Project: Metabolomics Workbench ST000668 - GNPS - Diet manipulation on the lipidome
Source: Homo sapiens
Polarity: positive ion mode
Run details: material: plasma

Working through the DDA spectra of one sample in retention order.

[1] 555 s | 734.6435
strong (>30%): 369.352 [C27H45+] 716.694 703.691 734.639 [precursor]
medium (5-30%): 671.575 [C47H75O2+] 687.568 706.611 [C47H80NO3+] 367.335 [C27H43+]
weak (<5%): 303.232 640.628 703.569 716.473
-> Likely formula C49H80O3 ([M+NH4]+, ion C49H84NO3+). Likely class: Steroids and steroid derivatives.
Structure candidates for C49H80O3 [M+NH4]+, most likely first: CCCCCc1oc(C=CCCCCCCCCC(=O)OC2CCC3(C)C(=CCC4C3CCC3(C)C(C(C)CCCC(C)C)CCC43)C2)c(C)c1C (0.44); none of these (0.56)

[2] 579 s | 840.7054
strong (>30%): 840.708 [precursor]
medium (5-30%): 786.600 810.598 599.503 [C39H67O4+] 543.440 [C35H59O4+] 545.456 [C35H61O4+] 823.678 [C53H91O6+] 597.485 [C39H65O4+]
weak (<5%): 601.516 [C39H69O4+] 519.440 [C33H59O4+] 184.072 547.472 [C35H63O4+] 573.487 [C37H65O4+] 541.426 [C35H57O4+] 595.474 [C39H63O4+] 337.274 [C21H37O3+] 569.455 [C37H61O4+] 571.471
-> Level 3: TG 50:6 | C53H90O6 | [M+NH4]+. Sum composition; the individual chains are not resolved.

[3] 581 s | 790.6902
strong (>30%): 790.689 [precursor] 762.594 369.351 [C27H45+]
medium (5-30%): 493.424 [C31H57O4+] 184.072 [C9H12O4+•] 575.501 [C37H67O4+] 536.432 [C32H58NO5+] 517.423 [C33H57O4+] 682.610 545.456 [C35H61O4+] 491.407 [C31H55O4+] 573.486 [C37H65O4+] 601.515 [C39H69O4+] 495.440 [C31H59O4+] 391.284 [C24H39O4+]
weak (<5%): 665.585 547.470 [C35H63O4+] 519.436
-> Level 4: C49H92NO6+.

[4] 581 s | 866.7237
strong (>30%): 866.720 [precursor]
medium (5-30%): 800.671 [C50H90NO6+] 577.517 [C37H69O4+] 795.641 [C50H85NO6+•] 790.688 [C49H92NO6+] 849.693 [C55H93O6+] 571.471 [C37H63O4+] 569.454 [C37H61O4+]
weak (<5%): 573.485 [C37H65O4+] 599.500 [C39H67O4+] 597.485 [C39H65O4+] 527.407 [C34H55O4+] 595.469 [C39H63O4+] 545.455 [C35H61O4+] 762.594 501.392 [C32H53O4+] 337.271 547.469 [C35H63O4+]
-> The ion is C55H96NO6+. Likely class: Glycerolipids.

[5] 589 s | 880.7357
strong (>30%): 868.735 880.729 [precursor] 571.470 [C37H63O4+] 573.485 [C37H65O4+] 597.484 [C39H65O4+] 851.705
medium (5-30%): 599.500 [C39H67O4+]
weak (<5%): 833.698 [C55H93O5+] 595.469 [C39H63O4+] 863.711 585.486 337.274 583.470 184.072 569.454 261.220 601.516
-> Formula only (level 4): ion C56H98NO6+; adduct uncertain.

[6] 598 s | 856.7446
strong (>30%): 856.736 [precursor]
medium (5-30%): 599.502 [C39H67O4+] 559.471 [C36H63O4+] 561.487 [C36H65O4+] 823.676 839.710 [C54H95O6+] 597.486 [C39H65O4+]
weak (<5%): 337.273 [C21H37O3+] 575.500 [C37H67O4+] 557.455 [C36H61O4+] 601.517 [C39H69O4+] 585.486 [C38H65O4+] 821.700 [C54H93O5+] 571.470 [C37H63O4+] 583.470 573.485 617.512 853.986
-> Likely formula C54H94O6 ([M+NH4]+, ion C54H98NO6+). Likely class: Glycerolipids.

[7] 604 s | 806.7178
strong (>30%): 806.721 [precursor]
medium (5-30%): 509.456 [C32H61O4+] 549.481 184.072 [C9H12O4+•] 561.484 [C36H65O4+] 547.469 [C35H63O4+] 533.459 [C34H61O4+] 575.503 [C37H67O4+] 563.506 [C36H67O4+] 535.466 521.452 522.526 [C34H68NO2+] 507.432 577.521 [C37H69O4+]
weak (<5%): 519.439 [C33H59O4+] 537.483 263.237 [C18H31O+] 163.145
-> Formula only (level 4): ion C50H96NO6+; adduct uncertain.

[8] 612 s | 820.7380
strong (>30%): 820.734 [precursor]
medium (5-30%): 547.471 [C35H63O4+] 523.471 [C33H63O4+] 575.502 [C37H67O4+] 521.455 [C33H61O4+] 549.487 [C35H65O4+] 794.720 [C49H96NO6+] 577.517 [C37H69O4+]
weak (<5%): 495.438 [C31H59O4+] 603.533 [C39H71O4+] 551.499 429.369 803.704 818.105 794.599 263.236 519.436 313.273
-> The ion is C51H98NO6+. Likely class: Glycerolipids.

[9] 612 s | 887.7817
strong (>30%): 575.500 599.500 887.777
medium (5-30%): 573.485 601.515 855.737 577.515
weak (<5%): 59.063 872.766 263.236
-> The ion is C55H103N2O6+. This ion alone may not settle the call.

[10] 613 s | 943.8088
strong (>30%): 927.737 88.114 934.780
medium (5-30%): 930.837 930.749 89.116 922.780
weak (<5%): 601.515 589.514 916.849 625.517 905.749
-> Not annotated.

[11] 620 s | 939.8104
strong (>30%): 939.809 [precursor] 601.516 599.500
medium (5-30%): 603.531 59.063 881.755 [C57H101O6+]
weak (<5%): 597.484 575.501 625.514 898.782 [C57H104NO6+] 577.516 339.288 263.237 863.744 337.274 265.252
-> The ion is C59H107N2O6+. This ion alone may not settle the call.
